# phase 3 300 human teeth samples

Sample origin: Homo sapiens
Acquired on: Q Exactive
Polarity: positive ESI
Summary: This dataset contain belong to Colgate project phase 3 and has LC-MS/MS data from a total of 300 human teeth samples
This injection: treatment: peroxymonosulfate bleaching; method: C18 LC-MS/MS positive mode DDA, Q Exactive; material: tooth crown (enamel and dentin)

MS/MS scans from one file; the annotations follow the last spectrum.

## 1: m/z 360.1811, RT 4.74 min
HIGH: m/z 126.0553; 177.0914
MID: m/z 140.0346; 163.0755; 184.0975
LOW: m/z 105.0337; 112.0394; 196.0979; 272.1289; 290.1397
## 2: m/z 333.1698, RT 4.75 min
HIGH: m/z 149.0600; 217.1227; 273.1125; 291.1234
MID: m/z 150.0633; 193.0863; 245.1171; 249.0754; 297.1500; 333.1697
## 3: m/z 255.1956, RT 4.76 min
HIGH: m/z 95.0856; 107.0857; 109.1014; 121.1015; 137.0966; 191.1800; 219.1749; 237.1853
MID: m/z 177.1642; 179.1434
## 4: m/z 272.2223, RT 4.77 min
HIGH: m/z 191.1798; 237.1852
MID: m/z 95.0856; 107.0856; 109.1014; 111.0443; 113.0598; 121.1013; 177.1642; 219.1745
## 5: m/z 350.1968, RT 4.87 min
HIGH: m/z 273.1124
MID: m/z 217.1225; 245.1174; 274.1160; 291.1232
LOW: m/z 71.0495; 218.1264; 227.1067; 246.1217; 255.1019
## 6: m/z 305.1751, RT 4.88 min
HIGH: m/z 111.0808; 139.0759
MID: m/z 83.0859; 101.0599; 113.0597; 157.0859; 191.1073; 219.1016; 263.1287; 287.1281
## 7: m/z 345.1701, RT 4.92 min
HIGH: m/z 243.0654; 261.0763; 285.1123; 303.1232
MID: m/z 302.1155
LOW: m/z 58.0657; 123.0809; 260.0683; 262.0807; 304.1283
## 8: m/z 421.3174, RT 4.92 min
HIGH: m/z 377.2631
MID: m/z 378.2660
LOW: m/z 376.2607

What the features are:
1 (360.1811): Likely formula C20H25NO5 ([M+H]+, ion C20H26NO5+).
Fragment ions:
105.0337 C7H5O+
112.0394 C5H6NO2+
126.0553 C6H8NO2+
140.0346 C6H6NO3+
163.0755 C10H11O2+ (loss of C10H15NO3)
177.0914 C11H13O2+ (loss of C9H13NO3)
184.0975 C9H14NO3+ (loss of C11H12O2)
196.0979 C10H14NO3+ (loss of C10H12O2)
272.1289 C16H18NO3+ (loss of C4H8O2)
290.1397 C16H20NO4+ (loss of C4H6O)
2 (333.1698): The ion is C19H25O5+.
Fragment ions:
149.0600 C9H9O2+ (loss of C10H16O3)
193.0863 C11H13O3+ (loss of C8H12O2)
217.1227 C14H17O2+ (loss of C5H8O3)
245.1171 C15H17O3+ (loss of C4H8O2)
249.0754 C13H13O5+ (loss of C6H12)
273.1125 C16H17O4+ (loss of C3H8O)
291.1234 C16H19O5+ (loss of C3H6)
297.1500 C19H21O3+ (loss of 2 H2O)
333.1697 C19H25O5+ (precursor)
3 (255.1956): The ion is C15H27O3+.
Fragment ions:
95.0856 C7H11+ (loss of C8H16O3)
107.0857 C8H11+ (loss of C7H16O3)
109.1014 C8H13+ (loss of C7H14O3)
121.1015 C9H13+ (loss of C6H14O3)
137.0966 C9H13O+ (loss of C6H14O2)
177.1642 C13H21+ (loss of C2H6O3)
179.1434 C12H19O+ (loss of C3H8O2)
191.1800 C14H23+ (loss of CH2O2 + H2O)
219.1749 C15H23O+ (loss of 2 H2O)
237.1853 C15H25O2+ (loss of H2O)
4 (272.2223): Likely formula C15H26O3 ([M+NH4]+, ion C15H30NO3+).
Fragment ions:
95.0856 C7H11+ (loss of C8H19NO3)
107.0856 C8H11+ (loss of C7H19NO3)
109.1014 C8H13+ (loss of C7H17NO3)
111.0443 C6H7O2+ (loss of C9H23NO)
113.0598 C6H9O2+ (loss of C9H21NO)
121.1013 C9H13+ (loss of C6H17NO3)
177.1642 C13H21+ (loss of C2H9NO3)
191.1798 C14H23+ (loss of CH7NO3)
219.1745 C15H23O+ (loss of 2 H2O + NH3)
237.1852 C15H25O2+ (loss of H2O + NH3)
5 (350.1968): The ion is C19H28NO5+.
Fragment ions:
71.0495 C4H7O+
217.1225 C14H17O2+ (loss of C5H11NO3)
245.1174 C15H17O3+ (loss of C4H11NO2)
255.1019 C16H15O3+ (loss of C3H13NO2)
273.1124 C16H17O4+ (loss of C3H11NO)
291.1232 C16H19O5+ (loss of C3H9N)
6 (305.1751): The ion is C18H25O4+.
Fragment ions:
83.0859 C6H11+
101.0599 C5H9O2+
111.0808 C7H11O+ (loss of C11H14O3)
113.0597 C6H9O2+ (loss of C12H16O2)
139.0759 C8H11O2+ (loss of C10H14O2)
157.0859 C8H13O3+ (loss of C10H12O)
191.1073 C12H15O2+ (loss of C6H10O2)
219.1016 C13H15O3+ (loss of C5H10O)
263.1287 C15H19O4+ (loss of C3H6)
7 (345.1701): The ion is C20H25O5+.
Fragment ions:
243.0654 C14H11O4+ (loss of C6H14O)
260.0683 C14H12O5+•
261.0763 C14H13O5+ (loss of C6H12)
285.1123 C17H17O4+ (loss of C3H8O)
302.1155 C17H18O5+•
303.1232 C17H19O5+ (loss of C3H6)
8 (421.3174): Not annotated.
